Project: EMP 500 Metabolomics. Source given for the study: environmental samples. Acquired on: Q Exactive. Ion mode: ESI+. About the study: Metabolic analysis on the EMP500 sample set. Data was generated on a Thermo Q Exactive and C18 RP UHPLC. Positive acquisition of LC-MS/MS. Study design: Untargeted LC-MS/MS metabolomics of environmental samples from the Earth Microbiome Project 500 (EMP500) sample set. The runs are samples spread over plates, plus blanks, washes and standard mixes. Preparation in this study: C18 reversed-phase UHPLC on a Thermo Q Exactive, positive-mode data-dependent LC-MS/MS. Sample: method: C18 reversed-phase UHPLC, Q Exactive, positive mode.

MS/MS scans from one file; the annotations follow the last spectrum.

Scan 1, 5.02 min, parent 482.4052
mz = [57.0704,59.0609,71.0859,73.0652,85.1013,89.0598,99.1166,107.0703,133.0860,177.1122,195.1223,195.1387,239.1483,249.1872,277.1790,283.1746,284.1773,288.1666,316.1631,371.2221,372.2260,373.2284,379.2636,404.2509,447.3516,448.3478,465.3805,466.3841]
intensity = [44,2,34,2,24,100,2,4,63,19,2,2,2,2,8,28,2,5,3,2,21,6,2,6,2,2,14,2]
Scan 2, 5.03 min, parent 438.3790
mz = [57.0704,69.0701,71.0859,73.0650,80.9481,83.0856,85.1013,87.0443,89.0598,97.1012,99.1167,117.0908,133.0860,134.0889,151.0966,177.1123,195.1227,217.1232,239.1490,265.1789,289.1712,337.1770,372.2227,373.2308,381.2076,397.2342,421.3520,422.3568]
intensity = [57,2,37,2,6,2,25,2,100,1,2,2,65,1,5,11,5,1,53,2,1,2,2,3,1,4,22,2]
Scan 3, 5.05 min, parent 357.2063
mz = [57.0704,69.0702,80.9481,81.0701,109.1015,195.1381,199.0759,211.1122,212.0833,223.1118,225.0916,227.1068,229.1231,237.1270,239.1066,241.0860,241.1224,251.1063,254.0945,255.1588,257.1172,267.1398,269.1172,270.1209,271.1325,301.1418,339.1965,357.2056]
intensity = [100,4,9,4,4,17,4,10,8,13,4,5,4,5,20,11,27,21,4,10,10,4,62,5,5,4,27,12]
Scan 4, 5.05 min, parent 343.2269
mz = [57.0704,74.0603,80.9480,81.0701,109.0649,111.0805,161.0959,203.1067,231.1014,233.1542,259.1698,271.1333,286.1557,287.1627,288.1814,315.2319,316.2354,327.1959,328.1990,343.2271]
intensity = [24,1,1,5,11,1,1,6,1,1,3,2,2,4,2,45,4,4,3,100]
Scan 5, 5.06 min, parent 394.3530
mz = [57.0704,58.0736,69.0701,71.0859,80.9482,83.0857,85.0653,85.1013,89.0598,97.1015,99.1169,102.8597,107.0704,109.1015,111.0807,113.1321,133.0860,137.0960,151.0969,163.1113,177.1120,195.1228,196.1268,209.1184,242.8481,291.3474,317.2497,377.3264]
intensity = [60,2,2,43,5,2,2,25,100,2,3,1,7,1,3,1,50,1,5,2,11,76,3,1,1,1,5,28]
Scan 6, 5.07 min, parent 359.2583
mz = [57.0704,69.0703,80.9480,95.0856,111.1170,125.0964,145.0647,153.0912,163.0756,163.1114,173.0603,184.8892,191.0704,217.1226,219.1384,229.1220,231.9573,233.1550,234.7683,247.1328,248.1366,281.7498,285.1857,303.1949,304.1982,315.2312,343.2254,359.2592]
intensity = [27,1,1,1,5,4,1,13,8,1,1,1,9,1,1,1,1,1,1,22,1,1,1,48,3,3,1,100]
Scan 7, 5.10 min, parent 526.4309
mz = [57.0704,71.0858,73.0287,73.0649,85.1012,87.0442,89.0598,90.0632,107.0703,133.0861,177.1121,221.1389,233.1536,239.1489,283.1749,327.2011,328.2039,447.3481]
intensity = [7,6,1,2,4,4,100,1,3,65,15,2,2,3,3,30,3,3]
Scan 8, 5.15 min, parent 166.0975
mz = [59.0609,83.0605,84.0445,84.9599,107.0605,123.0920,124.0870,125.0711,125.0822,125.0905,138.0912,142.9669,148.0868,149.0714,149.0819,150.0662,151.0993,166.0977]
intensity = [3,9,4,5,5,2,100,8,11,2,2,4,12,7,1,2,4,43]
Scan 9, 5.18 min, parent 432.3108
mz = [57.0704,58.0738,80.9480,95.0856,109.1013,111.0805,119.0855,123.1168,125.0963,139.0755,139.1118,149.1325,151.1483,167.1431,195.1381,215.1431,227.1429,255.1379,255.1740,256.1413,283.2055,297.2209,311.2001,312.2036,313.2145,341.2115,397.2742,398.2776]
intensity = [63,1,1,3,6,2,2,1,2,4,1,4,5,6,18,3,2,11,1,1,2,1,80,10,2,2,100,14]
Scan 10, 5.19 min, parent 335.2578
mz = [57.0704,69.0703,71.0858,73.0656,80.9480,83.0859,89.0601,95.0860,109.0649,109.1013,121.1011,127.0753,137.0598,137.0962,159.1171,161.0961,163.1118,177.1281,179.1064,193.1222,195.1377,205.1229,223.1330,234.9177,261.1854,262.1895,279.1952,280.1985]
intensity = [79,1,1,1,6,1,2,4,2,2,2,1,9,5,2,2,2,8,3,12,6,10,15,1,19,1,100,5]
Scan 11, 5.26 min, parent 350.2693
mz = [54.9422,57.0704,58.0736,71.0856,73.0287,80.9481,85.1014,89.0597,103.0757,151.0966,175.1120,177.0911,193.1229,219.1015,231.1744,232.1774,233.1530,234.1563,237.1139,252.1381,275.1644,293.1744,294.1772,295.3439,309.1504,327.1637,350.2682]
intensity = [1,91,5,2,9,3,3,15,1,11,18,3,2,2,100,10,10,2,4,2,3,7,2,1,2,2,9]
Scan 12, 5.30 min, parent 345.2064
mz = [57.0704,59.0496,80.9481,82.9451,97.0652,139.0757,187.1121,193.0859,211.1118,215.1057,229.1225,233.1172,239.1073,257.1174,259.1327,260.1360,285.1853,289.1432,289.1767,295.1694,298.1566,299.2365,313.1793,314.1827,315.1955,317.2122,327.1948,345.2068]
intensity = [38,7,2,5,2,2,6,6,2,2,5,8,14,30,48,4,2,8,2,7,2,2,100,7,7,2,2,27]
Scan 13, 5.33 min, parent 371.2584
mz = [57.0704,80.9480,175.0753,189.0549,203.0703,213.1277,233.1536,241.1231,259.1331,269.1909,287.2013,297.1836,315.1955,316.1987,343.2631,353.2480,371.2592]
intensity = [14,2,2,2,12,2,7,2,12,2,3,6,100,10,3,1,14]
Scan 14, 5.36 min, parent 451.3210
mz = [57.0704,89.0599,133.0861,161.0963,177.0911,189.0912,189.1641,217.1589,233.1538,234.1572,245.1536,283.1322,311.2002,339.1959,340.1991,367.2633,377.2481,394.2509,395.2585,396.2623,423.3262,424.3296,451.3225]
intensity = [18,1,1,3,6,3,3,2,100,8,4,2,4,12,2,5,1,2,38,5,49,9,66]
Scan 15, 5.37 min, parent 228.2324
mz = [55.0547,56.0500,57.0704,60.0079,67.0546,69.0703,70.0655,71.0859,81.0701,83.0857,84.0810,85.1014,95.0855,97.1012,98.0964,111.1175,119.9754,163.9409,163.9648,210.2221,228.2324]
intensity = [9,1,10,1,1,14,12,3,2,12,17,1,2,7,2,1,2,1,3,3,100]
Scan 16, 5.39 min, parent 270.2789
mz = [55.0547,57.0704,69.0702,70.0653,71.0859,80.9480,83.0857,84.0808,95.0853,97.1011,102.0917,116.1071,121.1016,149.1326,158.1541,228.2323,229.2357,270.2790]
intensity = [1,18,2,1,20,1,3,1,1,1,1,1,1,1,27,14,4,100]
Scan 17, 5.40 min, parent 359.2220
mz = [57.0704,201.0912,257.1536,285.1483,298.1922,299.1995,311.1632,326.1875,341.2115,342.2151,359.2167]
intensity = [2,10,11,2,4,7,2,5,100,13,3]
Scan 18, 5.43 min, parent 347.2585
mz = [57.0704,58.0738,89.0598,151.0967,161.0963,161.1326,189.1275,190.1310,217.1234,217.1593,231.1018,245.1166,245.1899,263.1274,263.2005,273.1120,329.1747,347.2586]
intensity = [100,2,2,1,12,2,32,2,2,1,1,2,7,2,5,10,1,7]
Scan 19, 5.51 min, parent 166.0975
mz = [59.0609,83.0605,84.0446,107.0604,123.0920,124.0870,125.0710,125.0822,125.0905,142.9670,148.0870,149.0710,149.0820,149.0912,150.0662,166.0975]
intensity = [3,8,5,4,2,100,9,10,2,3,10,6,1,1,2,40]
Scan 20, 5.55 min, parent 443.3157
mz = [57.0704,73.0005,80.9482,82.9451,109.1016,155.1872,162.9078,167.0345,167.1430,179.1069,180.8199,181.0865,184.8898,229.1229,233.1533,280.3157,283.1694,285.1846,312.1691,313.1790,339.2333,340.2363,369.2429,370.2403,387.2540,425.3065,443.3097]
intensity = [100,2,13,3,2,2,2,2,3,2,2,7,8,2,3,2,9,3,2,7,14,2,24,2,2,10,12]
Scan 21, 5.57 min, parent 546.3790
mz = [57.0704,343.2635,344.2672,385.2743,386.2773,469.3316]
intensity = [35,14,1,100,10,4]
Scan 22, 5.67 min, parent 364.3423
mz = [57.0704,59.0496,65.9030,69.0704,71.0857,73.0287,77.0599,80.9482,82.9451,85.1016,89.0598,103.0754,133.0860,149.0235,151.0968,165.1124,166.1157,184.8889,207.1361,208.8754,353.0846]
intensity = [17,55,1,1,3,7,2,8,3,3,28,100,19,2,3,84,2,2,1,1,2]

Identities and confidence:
1 (482.4052): C25H56NO7+; most likely C25H52O7 as [M+NH4]+. No structure assigned. Likely class: Organooxygen compounds.
Ranked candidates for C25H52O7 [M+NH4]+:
  CCCCCCCCCCCCCOCCOCCOCCOCCOCCOCCO, p=0.30
  CC(C)CCCCCCCCCCOCCOCCOCCOCCOCCOCCO, p=0.11
  not listed, p=0.59
2 (438.3790): Peaks explained: 239.1490 C10H23O6+, 57.0704 C4H9+. C23H52NO6+; most likely C23H48O6 as [M+NH4]+. No structure assigned. Likely class: Organooxygen compounds. (p = 0.98).
Ranked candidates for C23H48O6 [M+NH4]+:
  2-[2-[2-[2-(2-tridecoxyethoxy)ethoxy]ethoxy]ethoxy]ethanol, CCCCCCCCCCCCCOCCOCCOCCOCCOCCO, p=0.30
  not listed, p=0.70
3 (357.2063): Fragments: 269.1172 C17H17O3+, 241.1224 C16H17O2+, 57.0704 C4H9+. Composition C22H29O4+; not identified further. (p = 1.00)
4 (343.2269): Fragments: 315.2319 C21H31O2+, 109.0649 C7H9O+, 57.0704 C4H9+. Composition C22H31O3+; not identified further. Possibly formed in the source. (p = 0.99)
5 (394.3530): C21H48NO5+; most likely C21H44O5 as [M+NH4]+. No structure assigned. Likely class: Organooxygen compounds.
Ranked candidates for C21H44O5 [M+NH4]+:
  2-[2-[2-(2-tridecoxyethoxy)ethoxy]ethoxy]ethanol, CCCCCCCCCCCCCOCCOCCOCCOCCO, p=0.30
  2-[2-[2-[2-(11-methyldodecoxy)ethoxy]ethoxy]ethoxy]ethanol, CC(C)CCCCCCCCCCOCCOCCOCCOCCO, p=0.05
  not listed, p=0.65
6 (359.2583): C23H35O3+; most likely C23H34O3 as [M+H]+. No structure assigned. Likely class: Benzene and substituted derivatives.
7 (526.4309): Fragment formulas: 327.2011 C14H31O8+, 71.0858 C5H11+, 57.0704 C4H9+. C27H60NO8+; most likely C27H56O8 as [M+NH4]+. No structure assigned. Likely class: Organooxygen compounds. (p = 0.98).
Ranked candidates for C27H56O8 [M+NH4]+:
  CCCCCCCCCCCCCOCCOCCOCCOCCOCCOCCOCCO, p=0.19
  CCCCCCCCCCCC(C)OCCOCCOCCOCCOCCOCCOCCO (in silico), p=0.10
  not listed, p=0.71
8 (166.0975): C8H12N3O+; most likely C8H11N3O as [M+H]+. No structure assigned.
Ranked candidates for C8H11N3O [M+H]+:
  N-(2,5-dimethylpyrimidin-4-yl)acetamide, CC(=O)Nc1nc(C)ncc1C (in silico), p=0.09
  CC(=O)Nc1cnc(C)nc1C (in silico), p=0.04
  CC(=O)Nc1nc(C)cnc1C (in silico), p=0.04
  not listed, p=0.83
9 (432.3108): Peaks explained: 397.2742 C26H37O3+, 195.1381 C12H19O2+, 167.1431 C11H19O+, 151.1483 C11H19+, 109.1013 C8H13+, 57.0704 C4H9+. C26H42NO4+; most likely C26H38O4 as [M+NH4]+. No structure assigned. (p = 0.99)
10 (335.2578): C21H35O3+; most likely C21H34O3 as [M+H]+. No structure assigned.
Ranked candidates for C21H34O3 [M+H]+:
  C=C(C)C1=CC(OOC(C)(C)C)(C(C)(C)C)C=C(C(C)(C)C)C1=O, p=0.15
  C=C(C)C1(OOC(C)(C)C)C=C(C(C)(C)C)C=C(C(C)(C)C)C1=O, p=0.09
  not listed, p=0.76
11 (350.2693): C21H36NO3+; most likely C21H32O3 as [M+NH4]+. No structure assigned.
12 (345.2064): Composition C21H29O4+; not identified further.
13 (371.2584): Fragments: 315.1955 C20H27O3+, 203.0703 C12H11O3+, 57.0704 C4H9+. Composition C24H35O3+; not identified further. (p = 0.99)
14 (451.3210): C30H43O3+; most likely C30H42O3 as [M+H]+. No structure assigned.
Ranked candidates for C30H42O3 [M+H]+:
  CC(C)(C)C1=CC(=CC(=O)c2cc(C(C)(C)C)c(O)c(C(C)(C)C)c2)C=C(C(C)(C)C)C1=O, p=0.39
  CC(C)(C)c1cc2c(c(C(C)(C)C)c1)OC(=O)C2c1cc(C(C)(C)C)c(O)c(C(C)(C)C)c1, p=0.06
  CC(C)(C)c1cc2c(c(C(C)(C)C)c1)OC1OC2Oc2c1cc(C(C)(C)C)cc2C(C)(C)C, p=0.06
  not listed, p=0.49
15 (228.2324): Assigned ions: 84.0810 C5H10N+, 83.0857 C6H11+, 70.0655 C4H8N+, 69.0703 C5H9+, 57.0704 C4H9+, 55.0547 C4H7+. Composition C14H30NO+; not identified further. (p = 1.00)
16 (270.2789): C17H36NO+; most likely C17H35NO as [M+H]+. No structure assigned.
17 (359.2220): C22H31O4+; most likely C22H30O4 as [M+H]+. No structure assigned. Likely class: Benzopyrans.
Ranked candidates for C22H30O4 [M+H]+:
  delta(9)-Tetrahydrocannabinolic acid, CCCCCc1cc2c(c(O)c1C(=O)O)C1C=C(C)CCC1C(C)(C)O2, p=0.44
  CCCCCc1cc2c(c(O)c1C(=O)O)C1C3C(CCC3(C)O2)C1(C)C, p=0.12
  CCCCCc1cc2c3c(c1C(=O)O)OC1(C)CCC(C3C1)C(C)(C)O2, p=0.08
  Thca-b, CCCCCc1cc(O)c2c(c1C(=O)O)OC(C)(C)C1CCC(C)=CC21, p=0.06
  CCCCc1cc2c(c(O)c1C(=O)O)C1(C)C=C(C)CCC1C(C)(C)O2, p=0.06
  not listed, p=0.24
18 (347.2585): Fragments: 245.1899 C17H25O+, 189.1275 C13H17O+, 161.0963 C11H13O+, 57.0704 C4H9+. Composition C22H35O3+; not identified further. (p = 0.93)
19 (166.0975): Fragments: 148.0870 C8H10N3+, 125.0710 C6H9N2O+, 124.0870 C6H10N3+. C8H12N3O+; most likely C8H11N3O as [M+H]+. No structure assigned. (p = 0.89).
Ranked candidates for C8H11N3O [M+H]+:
  N-(2,5-dimethylpyrimidin-4-yl)acetamide, CC(=O)Nc1nc(C)ncc1C (in silico), p=0.09
  CC(=O)Nc1cnc(C)nc1C (in silico), p=0.04
  CC(=O)Nc1nc(C)cnc1C (in silico), p=0.04
  not listed, p=0.83
20 (443.3157): Peaks explained: 425.3065 C28H41O3+, 369.2429 C24H33O3+, 339.2333 C23H31O2+, 283.1694 C19H23O2+, 181.0865 C10H13O3+, 57.0704 C4H9+. Composition C28H43O4+; not identified further. (p = 0.93)
21 (546.3790): C32H52NO6+; most likely C32H48O6 as [M+NH4]+. No structure assigned. Likely class: Prenol lipids.
22 (364.3423): C20H46NO4+; most likely C20H42O4 as [M+NH4]+. No structure assigned. Likely class: Organooxygen compounds.
Ranked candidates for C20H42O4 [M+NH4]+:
  1-[2-[2-(2-methoxyethoxy)ethoxy]ethoxy]tridecane, CCCCCCCCCCCCCOCCOCCOCCOC, p=0.49
  CCCCCCCCCCCC(C)OCCOCCOCCOC (in silico), p=0.04
  not listed, p=0.47
